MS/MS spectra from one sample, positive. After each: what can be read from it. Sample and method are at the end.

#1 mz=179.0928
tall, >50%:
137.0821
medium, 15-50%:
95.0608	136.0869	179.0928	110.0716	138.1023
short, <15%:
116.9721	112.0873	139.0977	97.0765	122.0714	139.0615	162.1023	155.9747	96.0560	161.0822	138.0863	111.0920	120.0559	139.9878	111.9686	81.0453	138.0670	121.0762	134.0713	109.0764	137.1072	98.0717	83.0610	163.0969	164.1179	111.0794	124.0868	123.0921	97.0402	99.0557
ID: Composition C8H11N4O+; not identified further. Confidence 0.96. Retention 458 s.
Assigned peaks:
- 81.0453 C4H5N2+ (loss of C4H6N2O)
- 83.0610 C4H7N2+ (loss of C4H4N2O)
- 95.0608 C5H7N2+ (loss of C3H4N2O)
- 96.0560 C4H6N3+ (loss of C4H5NO)
- 97.0765 C5H9N2+ (loss of C3H2N2O)
- 98.0717 C4H8N3+ (loss of C4H3NO)
- 109.0764 C6H9N2+ (loss of C2H2N2O)
- 110.0716 C5H8N3+ (loss of C3H3NO)
- 111.0920 C6H11N2+ (loss of C2N2O)
- 112.0873 C5H10N3+ (loss of C3HNO)
- 120.0559 C6H6N3+ (loss of C2H5NO)
- 121.0762 C7H9N2+ (loss of CH2N2O)
- 122.0714 C6H8N3+ (loss of C2H3NO)
- 134.0713 C7H8N3+ (loss of CH3NO)
- 136.0869 C7H10N3+ (loss of HNCO)
- 137.0821 C6H9N4+ (loss of C2H2O)
- 138.0670 C6H8N3O+ (loss of C2H3N)
- 139.0615 C5H7N4O+ (loss of C3H4)
- 161.0822 C8H9N4+ (loss of H2O)
- 179.0928 C8H11N4O+ precursor

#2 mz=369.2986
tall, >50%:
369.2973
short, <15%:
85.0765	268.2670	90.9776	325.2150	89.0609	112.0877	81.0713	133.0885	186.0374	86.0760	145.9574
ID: No confident match or formula. Retention 459 s.

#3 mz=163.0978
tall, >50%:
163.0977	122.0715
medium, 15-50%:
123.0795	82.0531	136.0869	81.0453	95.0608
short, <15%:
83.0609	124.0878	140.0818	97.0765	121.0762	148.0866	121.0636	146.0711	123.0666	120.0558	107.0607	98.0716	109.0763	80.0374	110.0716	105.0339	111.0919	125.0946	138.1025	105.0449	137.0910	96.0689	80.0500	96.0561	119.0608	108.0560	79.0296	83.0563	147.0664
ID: Composition C8H11N4+; not identified further. Confidence 1.00. Retention 460 s.
Assigned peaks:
- 81.0453 C4H5N2+ (loss of C4H6N2)
- 83.0609 C4H7N2+ (loss of C4H4N2)
- 95.0608 C5H7N2+ (loss of C3H4N2)
- 97.0765 C5H9N2+ (loss of C3H2N2)
- 98.0716 C4H8N3+ (loss of C4H3N)
- 107.0607 C6H7N2+ (loss of C2H4N2)
- 109.0763 C6H9N2+ (loss of C2H2N2)
- 110.0716 C5H8N3+ (loss of C3H3N)
- 120.0558 C6H6N3+ (loss of C2H5N)
- 121.0762 C7H9N2+ (loss of CH2N2)
- 122.0715 C6H8N3+ (loss of C2H3N)
- 123.0666 C5H7N4+ (loss of C3H4)
- 123.0795 C6H9N3+•
- 124.0878 C6H10N3+ (loss of C2HN)
- 136.0869 C7H10N3+ (loss of HCN)
- 146.0711 C8H8N3+ (loss of NH3)
- 163.0977 C8H11N4+ precursor

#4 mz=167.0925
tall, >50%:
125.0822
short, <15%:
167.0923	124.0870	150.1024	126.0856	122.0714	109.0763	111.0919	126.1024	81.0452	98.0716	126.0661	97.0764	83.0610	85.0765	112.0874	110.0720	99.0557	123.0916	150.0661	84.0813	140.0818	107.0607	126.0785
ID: C7H11N4O+; most likely C7H10N4O as [M+H]+. No structure assigned. Likely class: Organonitrogen compounds. Confidence 0.95. Retention 461 s.
Structure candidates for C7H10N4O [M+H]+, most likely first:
- CC(=O)Nc1nc(C)nc(C)n1 (in silico): 0.06
- CC(=O)Nc1nnc(C)c(C)n1 (in silico): 0.05
- N-[6-(methylamino)pyrimidin-4-yl]acetamide, CNc1cc(NC(C)=O)ncn1: 0.04
- something else: 0.85
Assigned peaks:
- 109.0763 C6H9N2+ (loss of CH2N2O)
- 122.0714 C6H8N3+ (loss of CH3NO)
- 124.0870 C6H10N3+ (loss of HNCO)
- 125.0822 C5H9N4+ (loss of C2H2O)
- 167.0923 C7H11N4O+ precursor

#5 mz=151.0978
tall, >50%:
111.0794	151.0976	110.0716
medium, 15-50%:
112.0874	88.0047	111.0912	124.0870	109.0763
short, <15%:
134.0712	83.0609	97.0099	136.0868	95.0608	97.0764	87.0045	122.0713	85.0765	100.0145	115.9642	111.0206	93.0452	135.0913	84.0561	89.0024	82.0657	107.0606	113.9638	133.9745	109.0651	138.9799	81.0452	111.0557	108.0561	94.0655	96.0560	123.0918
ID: Composition C7H11N4+; not identified further. Confidence 0.99. Retention 462 s.
Assigned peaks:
- 82.0657 C5H8N+ (loss of C2H3N3)
- 83.0609 C4H7N2+ (loss of C3H4N2)
- 84.0561 C3H6N3+ (loss of C4H5N)
- 85.0765 C4H9N2+ (loss of C3H2N2)
- 93.0452 C5H5N2+ (loss of C2H6N2)
- 95.0608 C5H7N2+ (loss of C2H4N2)
- 97.0764 C5H9N2+ (loss of C2H2N2)
- 107.0606 C6H7N2+ (loss of CH4N2)
- 109.0763 C6H9N2+ (loss of CH2N2)
- 110.0716 C5H8N3+ (loss of C2H3N)
- 111.0912 C6H11N2+ (loss of CN2)
- 112.0874 C5H10N3+ (loss of C2HN)
- 122.0713 C6H8N3+ (loss of CH3N)
- 124.0870 C6H10N3+ (loss of HCN)
- 134.0712 C7H8N3+ (loss of NH3)
- 151.0976 C7H11N4+ precursor

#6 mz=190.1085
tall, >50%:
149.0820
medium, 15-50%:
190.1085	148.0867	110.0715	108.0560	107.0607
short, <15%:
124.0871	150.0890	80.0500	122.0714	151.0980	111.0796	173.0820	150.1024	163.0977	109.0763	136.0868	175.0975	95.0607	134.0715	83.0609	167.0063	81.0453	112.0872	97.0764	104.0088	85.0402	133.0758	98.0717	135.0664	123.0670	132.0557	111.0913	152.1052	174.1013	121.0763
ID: Composition C9H12N5+; not identified further. Confidence 0.97. Retention 462 s.
Assigned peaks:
- 80.0500 C5H6N+
- 81.0453 C4H5N2+
- 83.0609 C4H7N2+
- 95.0607 C5H7N2+ (loss of C4H5N3)
- 107.0607 C6H7N2+ (loss of C3H5N3)
- 108.0560 C5H6N3+ (loss of C4H6N2)
- 109.0763 C6H9N2+ (loss of C3H3N3)
- 110.0715 C5H8N3+ (loss of C4H4N2)
- 122.0714 C6H8N3+ (loss of C3H4N2)
- 124.0871 C6H10N3+ (loss of C3H2N2)
- 134.0715 C7H8N3+ (loss of C2H4N2)
- 136.0868 C7H10N3+ (loss of C2H2N2)
- 148.0867 C8H10N3+ (loss of CH2N2)
- 149.0820 C7H9N4+ (loss of C2H3N)
- 150.1024 C8H12N3+ (loss of CN2)
- 151.0980 C7H11N4+ (loss of C2HN)
- 163.0977 C8H11N4+ (loss of HCN)
- 173.0820 C9H9N4+ (loss of NH3)
- 190.1085 C9H12N5+ precursor

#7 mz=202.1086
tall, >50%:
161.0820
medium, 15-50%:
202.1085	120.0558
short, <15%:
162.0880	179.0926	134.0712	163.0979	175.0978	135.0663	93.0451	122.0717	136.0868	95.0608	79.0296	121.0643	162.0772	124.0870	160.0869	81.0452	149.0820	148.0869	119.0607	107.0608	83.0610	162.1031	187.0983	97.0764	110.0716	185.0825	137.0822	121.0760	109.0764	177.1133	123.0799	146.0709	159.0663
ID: Composition C10H12N5+; not identified further. Confidence 0.99. Retention 462 s.
Assigned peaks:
- 79.0296 C4H3N2+
- 93.0451 C5H5N2+
- 95.0608 C5H7N2+
- 120.0558 C6H6N3+ (loss of C4H6N2)
- 122.0717 C6H8N3+ (loss of C4H4N2)
- 134.0712 C7H8N3+ (loss of C3H4N2)
- 135.0663 C6H7N4+ (loss of C4H5N)
- 136.0868 C7H10N3+ (loss of C3H2N2)
- 161.0820 C8H9N4+ (loss of C2H3N)
- 162.0772 C7H8N5+ (loss of C3H4)
- 163.0979 C8H11N4+ (loss of C2HN)
- 175.0978 C9H11N4+ (loss of HCN)
- 202.1085 C10H12N5+ precursor

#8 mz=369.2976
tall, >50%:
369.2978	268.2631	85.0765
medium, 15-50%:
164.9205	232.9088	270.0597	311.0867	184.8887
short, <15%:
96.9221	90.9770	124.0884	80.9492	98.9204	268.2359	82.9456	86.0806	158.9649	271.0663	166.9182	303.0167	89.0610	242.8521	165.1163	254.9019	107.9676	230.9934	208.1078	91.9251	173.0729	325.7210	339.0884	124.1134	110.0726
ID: Unassigned. Retention 466 s.

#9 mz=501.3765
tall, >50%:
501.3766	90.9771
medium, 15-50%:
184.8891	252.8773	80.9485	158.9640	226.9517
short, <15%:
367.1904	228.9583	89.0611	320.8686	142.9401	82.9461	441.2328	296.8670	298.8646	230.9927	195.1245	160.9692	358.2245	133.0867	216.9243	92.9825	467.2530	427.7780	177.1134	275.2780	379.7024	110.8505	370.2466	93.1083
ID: Unknown. Retention 466 s.

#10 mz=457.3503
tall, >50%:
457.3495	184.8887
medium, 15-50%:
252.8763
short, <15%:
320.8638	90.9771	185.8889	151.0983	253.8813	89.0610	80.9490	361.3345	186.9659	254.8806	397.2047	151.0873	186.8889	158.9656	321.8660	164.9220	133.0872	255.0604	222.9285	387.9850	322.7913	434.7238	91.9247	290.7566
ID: Not annotated. Retention 466 s.

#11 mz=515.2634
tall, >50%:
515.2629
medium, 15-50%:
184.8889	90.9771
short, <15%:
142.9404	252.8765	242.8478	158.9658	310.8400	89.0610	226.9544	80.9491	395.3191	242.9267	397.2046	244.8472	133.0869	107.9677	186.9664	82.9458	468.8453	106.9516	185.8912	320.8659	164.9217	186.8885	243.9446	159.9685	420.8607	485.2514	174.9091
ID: No annotation. Retention 467 s.

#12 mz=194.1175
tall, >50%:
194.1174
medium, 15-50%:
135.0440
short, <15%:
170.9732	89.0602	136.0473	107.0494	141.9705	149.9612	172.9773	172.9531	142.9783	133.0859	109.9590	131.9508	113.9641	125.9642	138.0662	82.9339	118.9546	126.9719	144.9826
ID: Composition C11H16NO2+; not identified further. Confidence 0.99. Retention 515 s.
Assigned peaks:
- 107.0494 C7H7O+ (loss of C4H9NO)
- 135.0440 C8H7O2+ (loss of C3H9N)
- 194.1174 C11H16NO2+ precursor

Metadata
Source given for the study: Bike
Instrument: Q Exactive
Study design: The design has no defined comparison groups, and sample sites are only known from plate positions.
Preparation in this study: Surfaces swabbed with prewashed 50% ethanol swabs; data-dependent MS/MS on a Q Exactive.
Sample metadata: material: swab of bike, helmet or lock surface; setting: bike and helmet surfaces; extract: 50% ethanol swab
Data set: Wide MS Course Human Habitat Group 1
MassIVE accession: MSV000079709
